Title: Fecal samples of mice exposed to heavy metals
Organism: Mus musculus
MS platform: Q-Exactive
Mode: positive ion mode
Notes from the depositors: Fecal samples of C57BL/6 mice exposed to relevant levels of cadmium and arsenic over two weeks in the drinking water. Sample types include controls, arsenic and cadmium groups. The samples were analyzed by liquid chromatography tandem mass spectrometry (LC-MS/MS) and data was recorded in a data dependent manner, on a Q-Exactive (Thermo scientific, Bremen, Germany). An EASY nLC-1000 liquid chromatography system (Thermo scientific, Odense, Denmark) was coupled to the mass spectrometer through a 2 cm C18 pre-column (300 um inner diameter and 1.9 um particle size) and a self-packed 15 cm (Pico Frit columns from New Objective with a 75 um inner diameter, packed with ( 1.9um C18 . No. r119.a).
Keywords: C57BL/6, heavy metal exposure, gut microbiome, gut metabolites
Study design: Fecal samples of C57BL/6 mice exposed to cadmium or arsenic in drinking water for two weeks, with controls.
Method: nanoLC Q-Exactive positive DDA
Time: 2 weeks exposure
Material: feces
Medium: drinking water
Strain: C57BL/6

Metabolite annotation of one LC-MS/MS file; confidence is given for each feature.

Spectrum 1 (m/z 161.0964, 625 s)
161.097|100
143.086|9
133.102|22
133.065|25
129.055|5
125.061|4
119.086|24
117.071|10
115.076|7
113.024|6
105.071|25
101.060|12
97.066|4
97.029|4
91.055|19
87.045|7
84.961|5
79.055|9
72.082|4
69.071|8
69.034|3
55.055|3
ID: The ion is C11H13O+. Confidence 0.99.
Annotated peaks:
  m/z 55.055 C4H7+
  m/z 69.034 C4H5O+ loss of C7H8
  m/z 69.071 C5H9+ loss of C6H4O
  m/z 79.055 C6H7+ loss of C5H6O
  m/z 91.055 C7H7+ loss of C4H6O
  m/z 97.066 C6H9O+ loss of C5H4
  m/z 105.071 C8H9+ loss of C3H4O
  m/z 117.071 C9H9+ loss of C2H4O
  m/z 119.086 C9H11+ loss of C2H2O
  m/z 133.065 C9H9O+ loss of C2H4
  m/z 133.102 C10H13+ loss of CO
  m/z 143.086 C11H11+ loss of H2O
  m/z 161.097 C11H13O+ (precursor)

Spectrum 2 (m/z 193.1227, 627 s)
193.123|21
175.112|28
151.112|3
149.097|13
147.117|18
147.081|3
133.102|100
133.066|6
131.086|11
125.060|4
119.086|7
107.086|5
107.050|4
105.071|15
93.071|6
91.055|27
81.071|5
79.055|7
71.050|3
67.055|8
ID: The ion is C12H17O2+. Confidence 1.00.
Annotated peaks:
  m/z 67.055 C5H7+
  m/z 79.055 C6H7+
  m/z 81.071 C6H9+
  m/z 91.055 C7H7+
  m/z 93.071 C7H9+
  m/z 105.071 C8H9+ loss of C4H8O2
  m/z 107.086 C8H11+ loss of C4H6O2
  m/z 119.086 C9H11+ loss of C3H6O2
  m/z 131.086 C10H11+ loss of C2H6O2
  m/z 133.066 C9H9O+ loss of C3H8O
  m/z 133.102 C10H13+ loss of C2H4O2
  m/z 147.117 C11H15+ loss of CH2O2
  m/z 149.097 C10H13O+ loss of C2H4O
  m/z 175.112 C12H15O+ loss of H2O
  m/z 193.123 C12H17O2+ (precursor)

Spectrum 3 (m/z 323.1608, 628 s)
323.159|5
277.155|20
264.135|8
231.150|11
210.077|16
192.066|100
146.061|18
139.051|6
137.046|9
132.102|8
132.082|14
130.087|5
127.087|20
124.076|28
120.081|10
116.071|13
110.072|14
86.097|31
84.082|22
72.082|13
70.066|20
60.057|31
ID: C16H23N2O5+; most likely C16H22N2O5 as [M+H]+. No structure assigned. Confidence 0.76.
Annotated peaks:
  m/z 70.066 C4H8N+
  m/z 72.082 C4H10N+
  m/z 84.082 C5H10N+
  m/z 86.097 C5H12N+
  m/z 116.071 C5H10NO2+
  m/z 120.081 C8H10N+
  m/z 124.076 C7H10NO+
  m/z 127.087 C6H11N2O+
  m/z 130.087 C6H12NO2+
  m/z 132.082 C9H10N+
  m/z 132.102 C6H14NO2+
  m/z 139.051 C6H7N2O2+
  m/z 146.061 C9H8NO+
  m/z 192.066 C10H10NO3+
  m/z 210.077 C10H12NO4+
  m/z 231.150 C14H19N2O+ loss of C2H4O4
  m/z 277.155 C15H21N2O3+ loss of CH2O2
  m/z 323.159 C16H23N2O5+ (precursor)

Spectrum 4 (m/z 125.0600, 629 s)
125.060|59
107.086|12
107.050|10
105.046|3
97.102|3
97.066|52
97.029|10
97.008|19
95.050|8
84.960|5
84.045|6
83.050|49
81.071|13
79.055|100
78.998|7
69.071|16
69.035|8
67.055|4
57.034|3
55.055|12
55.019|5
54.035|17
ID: The ion is C7H9O2+. Confidence 1.00.
Annotated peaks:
  m/z 55.019 C3H3O+ loss of C4H6O
  m/z 55.055 C4H7+ loss of C3H2O2
  m/z 67.055 C5H7+ loss of C2H2O2
  m/z 69.035 C4H5O+ loss of C3H4O
  m/z 69.071 C5H9+ loss of C2O2
  m/z 79.055 C6H7+ loss of CH2O2
  m/z 81.071 C6H9+ loss of CO2
  m/z 83.050 C5H7O+ loss of C2H2O
  m/z 95.050 C6H7O+ loss of CH2O
  m/z 97.029 C5H5O2+ loss of C2H4
  m/z 97.066 C6H9O+ loss of CO
  m/z 107.050 C7H7O+ loss of H2O
  m/z 125.060 C7H9O2+ (precursor)

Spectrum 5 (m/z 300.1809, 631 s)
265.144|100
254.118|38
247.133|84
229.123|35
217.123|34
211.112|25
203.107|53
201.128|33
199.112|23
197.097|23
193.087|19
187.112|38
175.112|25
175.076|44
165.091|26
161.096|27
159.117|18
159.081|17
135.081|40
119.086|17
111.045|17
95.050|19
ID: C15H26NO5+; most likely C15H22O5 as [M+NH4]+. No structure assigned. Confidence 0.99.
Annotated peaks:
  m/z 95.050 C6H7O+
  m/z 111.045 C6H7O2+
  m/z 119.086 C9H11+
  m/z 135.081 C9H11O+
  m/z 159.081 C11H11O+
  m/z 159.117 C12H15+
  m/z 161.096 C11H13O+
  m/z 165.091 C10H13O2+
  m/z 175.112 C12H15O+
  m/z 187.112 C13H15O+
  m/z 197.097 C14H13O+
  m/z 199.112 C14H15O+
  m/z 201.128 C14H17O+ loss of CH9NO4
  m/z 203.107 C13H15O2+ loss of C2H11NO3
  m/z 211.112 C15H15O+ loss of H11NO4
  m/z 217.123 C14H17O2+ loss of CH9NO3
  m/z 229.123 C15H17O2+ loss of H9NO3
  m/z 247.133 C15H19O3+ loss of 2 H2O + NH3
  m/z 265.144 C15H21O4+ loss of H2O + NH3

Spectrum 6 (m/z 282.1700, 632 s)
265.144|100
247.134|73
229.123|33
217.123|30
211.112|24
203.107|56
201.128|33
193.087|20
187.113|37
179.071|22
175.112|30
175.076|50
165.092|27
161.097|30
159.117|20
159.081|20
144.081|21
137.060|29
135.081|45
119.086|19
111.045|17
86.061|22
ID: The ion is C15H24NO4+. Class: Prenol lipids. Confidence 1.00.
Annotated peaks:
  m/z 111.045 C6H7O2+
  m/z 119.086 C9H11+
  m/z 135.081 C9H11O+
  m/z 137.060 C8H9O2+
  m/z 159.117 C12H15+
  m/z 161.097 C11H13O+
  m/z 165.092 C10H13O2+
  m/z 175.112 C12H15O+
  m/z 179.071 C10H11O3+
  m/z 187.113 C13H15O+ loss of C2H9NO3
  m/z 193.087 C11H13O3+ loss of C4H11NO
  m/z 201.128 C14H17O+ loss of CH7NO3
  m/z 203.107 C13H15O2+ loss of C2H9NO2
  m/z 211.112 C15H15O+ loss of H9NO3
  m/z 217.123 C14H17O2+ loss of CH7NO2
  m/z 229.123 C15H17O2+ loss of 2 H2O + NH3
  m/z 247.134 C15H19O3+ loss of H2O + NH3
  m/z 265.144 C15H21O4+ loss of NH3

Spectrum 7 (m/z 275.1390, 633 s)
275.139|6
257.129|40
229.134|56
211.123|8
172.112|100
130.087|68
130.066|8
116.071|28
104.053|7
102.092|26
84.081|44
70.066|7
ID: C15H19N2O3+; most likely C15H18N2O3 as [M+H]+. No structure assigned. Confidence 0.99.
Annotated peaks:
  m/z 70.066 C4H8N+
  m/z 84.081 C5H10N+
  m/z 102.092 C5H12NO+
  m/z 116.071 C5H10NO2+
  m/z 130.066 C9H8N+
  m/z 130.087 C6H12NO2+
  m/z 172.112 C12H14N+
  m/z 211.123 C14H15N2+ loss of CH2O2 + H2O
  m/z 229.134 C14H17N2O+ loss of CH2O2
  m/z 257.129 C15H17N2O2+ loss of H2O
  m/z 275.139 C15H19N2O3+ (precursor)
Chance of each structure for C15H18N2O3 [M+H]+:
  CC(C)C(NCC(=O)c1c[nH]c2ccccc12)C(=O)O (in silico), p=12%
  something else, p=88%

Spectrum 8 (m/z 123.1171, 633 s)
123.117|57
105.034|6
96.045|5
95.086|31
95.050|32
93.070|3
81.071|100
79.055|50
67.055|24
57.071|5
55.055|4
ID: The ion is C9H15+. Confidence 1.00.
Annotated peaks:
  m/z 57.071 C4H9+ loss of C5H6
  m/z 67.055 C5H7+ loss of C4H8
  m/z 79.055 C6H7+ loss of C3H8
  m/z 81.071 C6H9+ loss of C3H6
  m/z 95.086 C7H11+ loss of C2H4
  m/z 123.117 C9H15+ (precursor)

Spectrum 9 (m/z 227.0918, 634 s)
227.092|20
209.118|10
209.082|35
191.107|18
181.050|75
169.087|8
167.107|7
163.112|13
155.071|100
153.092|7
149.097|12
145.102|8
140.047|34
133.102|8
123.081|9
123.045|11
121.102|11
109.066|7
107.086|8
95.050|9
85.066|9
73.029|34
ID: C11H15O5+; most likely C11H14O5 as [M+H]+. No structure assigned. Class: Organooxygen compounds. Confidence 0.95.
Annotated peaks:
  m/z 73.029 C3H5O2+
  m/z 85.066 C5H9O+
  m/z 95.050 C6H7O+
  m/z 107.086 C8H11+
  m/z 109.066 C7H9O+
  m/z 121.102 C9H13+
  m/z 123.045 C7H7O2+
  m/z 123.081 C8H11O+
  m/z 140.047 C7H8O3+•
  m/z 149.097 C10H13O+ loss of CH2O4
  m/z 153.092 C9H13O2+ loss of C2H2O3
  m/z 155.071 C8H11O3+ loss of C3H4O2
  m/z 169.087 C9H13O3+ loss of C2H2O2
  m/z 181.050 C9H9O4+ loss of C2H6O
  m/z 209.082 C11H13O4+ loss of H2O
  m/z 227.092 C11H15O5+ (precursor)
Chance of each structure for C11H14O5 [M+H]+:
  COc1cc(C(=O)CCO)cc(OC)c1O, p=44%
  COc1cc(C(=O)CCO)cc(CO)c1O, p=3%
  something else, p=53%

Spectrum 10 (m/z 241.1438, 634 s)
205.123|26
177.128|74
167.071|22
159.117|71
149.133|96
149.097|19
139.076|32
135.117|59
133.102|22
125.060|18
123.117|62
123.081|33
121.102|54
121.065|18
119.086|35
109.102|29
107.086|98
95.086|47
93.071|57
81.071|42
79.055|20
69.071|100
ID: C13H21O4+; most likely C13H20O4 as [M+H]+. No structure assigned. Confidence 0.84.
Annotated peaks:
  m/z 69.071 C5H9+
  m/z 79.055 C6H7+
  m/z 81.071 C6H9+
  m/z 93.071 C7H9+
  m/z 95.086 C7H11+
  m/z 107.086 C8H11+
  m/z 109.102 C8H13+
  m/z 119.086 C9H11+
  m/z 121.065 C8H9O+
  m/z 121.102 C9H13+
  m/z 123.081 C8H11O+
  m/z 123.117 C9H15+
  m/z 125.060 C7H9O2+
  m/z 133.102 C10H13+
  m/z 135.117 C10H15+
  m/z 139.076 C8H11O2+
  m/z 149.097 C10H13O+ loss of C3H8O3
  m/z 149.133 C11H17+ loss of C2H4O4
  m/z 159.117 C12H15+ loss of CH6O4
  m/z 167.071 C9H11O3+ loss of C4H10O
  m/z 177.128 C12H17O+ loss of CH2O2 + H2O
  m/z 205.123 C13H17O2+ loss of 2 H2O

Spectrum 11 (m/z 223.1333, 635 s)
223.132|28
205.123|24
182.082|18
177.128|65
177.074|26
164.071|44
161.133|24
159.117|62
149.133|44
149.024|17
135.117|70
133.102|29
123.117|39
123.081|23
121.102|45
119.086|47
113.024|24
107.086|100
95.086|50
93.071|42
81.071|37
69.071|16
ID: The ion is C13H19O3+. Confidence 1.00.
Annotated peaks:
  m/z 69.071 C5H9+
  m/z 81.071 C6H9+
  m/z 93.071 C7H9+
  m/z 95.086 C7H11+
  m/z 107.086 C8H11+
  m/z 113.024 C5H5O3+
  m/z 119.086 C9H11+
  m/z 121.102 C9H13+
  m/z 123.081 C8H11O+
  m/z 123.117 C9H15+
  m/z 133.102 C10H13+ loss of C3H6O3
  m/z 135.117 C10H15+ loss of C3H4O3
  m/z 149.133 C11H17+ loss of C2H2O3
  m/z 159.117 C12H15+ loss of CH2O2 + H2O
  m/z 161.133 C12H17+ loss of CH2O3
  m/z 177.128 C12H17O+ loss of CH2O2
  m/z 205.123 C13H17O2+ loss of H2O
  m/z 223.132 C13H19O3+ (precursor)

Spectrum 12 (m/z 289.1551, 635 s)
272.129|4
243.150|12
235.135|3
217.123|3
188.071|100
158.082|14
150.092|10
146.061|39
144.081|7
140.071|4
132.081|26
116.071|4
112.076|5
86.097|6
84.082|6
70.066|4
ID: Level 3: related to the [M+H]+ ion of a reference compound, CC(O)CNC(Cc1c[nH]c2ccccc12)C(=O)O, with +C2H2 (+26.0157 Da). That gives C16H20N2O3 ([M+H]+). Most simply C2H2 more (two carbons and a double bond), position undetermined. The scaffold is a hypothesis.
Annotated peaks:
  m/z 112.076 C6H10NO+
  m/z 132.081 C9H10N+
  m/z 140.071 C7H10NO2+
  m/z 144.081 C10H10N+
  m/z 146.061 C9H8NO+
  m/z 158.082 C7H12NO3+
  m/z 188.071 C11H10NO2+
  m/z 243.150 C15H19N2O+ loss of CH2O2
